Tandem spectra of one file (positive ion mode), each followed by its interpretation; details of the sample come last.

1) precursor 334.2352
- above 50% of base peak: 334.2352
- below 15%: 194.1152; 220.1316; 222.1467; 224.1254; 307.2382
The ion is C18H33NNaO3+. Another ion of the same compound would help confirm this. Estimated probability 0.98. Energy setting: 30.

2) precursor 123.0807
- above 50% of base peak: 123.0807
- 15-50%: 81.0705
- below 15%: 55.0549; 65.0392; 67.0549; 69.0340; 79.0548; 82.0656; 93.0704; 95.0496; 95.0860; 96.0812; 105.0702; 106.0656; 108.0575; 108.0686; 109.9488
Likely formula C8H10O ([M+H]+, ion C8H11O+). Estimated probability 0.96. Energy setting: 30.

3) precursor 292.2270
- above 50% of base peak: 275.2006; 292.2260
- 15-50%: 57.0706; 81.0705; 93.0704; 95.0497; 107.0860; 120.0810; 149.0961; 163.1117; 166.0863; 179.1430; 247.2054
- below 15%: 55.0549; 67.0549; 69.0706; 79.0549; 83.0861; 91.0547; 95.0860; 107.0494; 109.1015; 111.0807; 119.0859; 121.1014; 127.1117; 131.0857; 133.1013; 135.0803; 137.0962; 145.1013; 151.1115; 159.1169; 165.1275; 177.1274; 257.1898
The ion is C18H30NO2+. Estimated probability 0.97. Energy setting: 30.

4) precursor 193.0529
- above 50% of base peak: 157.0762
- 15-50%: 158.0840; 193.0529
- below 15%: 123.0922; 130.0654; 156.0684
Likely formula C10H9ClN2 ([M+H]+, ion C10H10ClN2+). Estimated probability 0.98. Energy setting: 30.

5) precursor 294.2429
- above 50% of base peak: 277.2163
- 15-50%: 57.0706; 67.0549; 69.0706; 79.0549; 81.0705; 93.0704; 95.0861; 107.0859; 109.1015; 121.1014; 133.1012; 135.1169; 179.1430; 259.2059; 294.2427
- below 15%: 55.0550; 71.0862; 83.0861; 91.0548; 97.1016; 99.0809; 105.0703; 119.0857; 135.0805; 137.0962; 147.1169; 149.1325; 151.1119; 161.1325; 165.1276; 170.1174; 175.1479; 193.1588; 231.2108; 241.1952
Fragment formulas: 277.2163 C18H29O2+, 81.0705 C6H9+. The ion is C18H32NO2+. Estimated probability 1.00. Energy setting: 30.

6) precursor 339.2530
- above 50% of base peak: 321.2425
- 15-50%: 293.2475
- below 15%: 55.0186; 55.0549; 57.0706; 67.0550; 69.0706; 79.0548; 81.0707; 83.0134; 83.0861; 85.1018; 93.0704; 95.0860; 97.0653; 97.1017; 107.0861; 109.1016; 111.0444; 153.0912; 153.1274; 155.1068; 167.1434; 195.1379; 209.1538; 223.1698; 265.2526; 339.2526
Likely formula C20H34O4 ([M+H]+, ion C20H35O4+). Estimated probability 0.99. Energy setting: 30.

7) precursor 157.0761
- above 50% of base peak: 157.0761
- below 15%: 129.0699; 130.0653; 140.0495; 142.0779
Assigned ions: 140.0495 C10H6N+, 130.0653 C9H8N+. Likely formula C10H8N2 ([M+H]+, ion C10H9N2+). Estimated probability 0.98. Energy setting: 30.

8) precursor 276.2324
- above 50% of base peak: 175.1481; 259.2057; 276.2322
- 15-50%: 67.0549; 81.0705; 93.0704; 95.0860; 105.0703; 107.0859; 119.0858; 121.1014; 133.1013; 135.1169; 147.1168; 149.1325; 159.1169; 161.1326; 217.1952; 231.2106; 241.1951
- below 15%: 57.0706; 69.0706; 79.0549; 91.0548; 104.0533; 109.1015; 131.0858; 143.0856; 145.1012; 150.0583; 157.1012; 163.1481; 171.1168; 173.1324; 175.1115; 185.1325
The ion is C18H30NO+. Estimated probability 0.98. Energy setting: 30.

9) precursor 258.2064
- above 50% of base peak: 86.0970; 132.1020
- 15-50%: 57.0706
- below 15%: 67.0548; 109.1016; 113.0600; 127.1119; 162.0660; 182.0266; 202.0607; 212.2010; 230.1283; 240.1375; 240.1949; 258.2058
The precursor loses CH2O2 (formic acid (or H2O + CO)) to 212.2010. Marker ions: 86.0970 leucine/isoleucine immonium. Neutral formula C14H27NO3 ([M+H]+); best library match Leu-C8:0, SMILES CCCCCCCC(=O)NC(CC(C)C)C(=O)O. Isomers are not excluded. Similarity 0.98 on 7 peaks. Energy setting: 30.

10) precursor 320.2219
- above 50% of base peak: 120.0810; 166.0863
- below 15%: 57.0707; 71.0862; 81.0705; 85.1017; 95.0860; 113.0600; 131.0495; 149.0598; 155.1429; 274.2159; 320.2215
Diagnostic: 120.0810 phenylalanine immonium. [M+H]+ of Phe-C10:0 (C19H29NO3); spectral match. CCCCCCCCCC(=O)NC(Cc1ccccc1)C(=O)O. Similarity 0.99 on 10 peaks. Energy setting: 30.

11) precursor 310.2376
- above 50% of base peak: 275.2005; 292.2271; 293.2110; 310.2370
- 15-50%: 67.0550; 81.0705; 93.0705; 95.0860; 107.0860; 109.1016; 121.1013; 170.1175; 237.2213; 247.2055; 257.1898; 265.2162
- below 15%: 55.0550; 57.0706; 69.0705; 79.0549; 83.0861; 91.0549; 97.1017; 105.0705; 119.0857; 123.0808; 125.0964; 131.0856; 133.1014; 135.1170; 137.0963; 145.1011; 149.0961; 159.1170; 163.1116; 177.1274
The ion is C18H32NO3+. Estimated probability 1.00. Energy setting: 30.

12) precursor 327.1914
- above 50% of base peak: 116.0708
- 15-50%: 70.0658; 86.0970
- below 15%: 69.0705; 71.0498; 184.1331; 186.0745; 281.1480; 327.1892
Likely formula C16H26N2O5 ([M+H]+, ion C16H27N2O5+). Class: Carboxylic acids and derivatives. Estimated probability 1.00. Energy setting: 30.
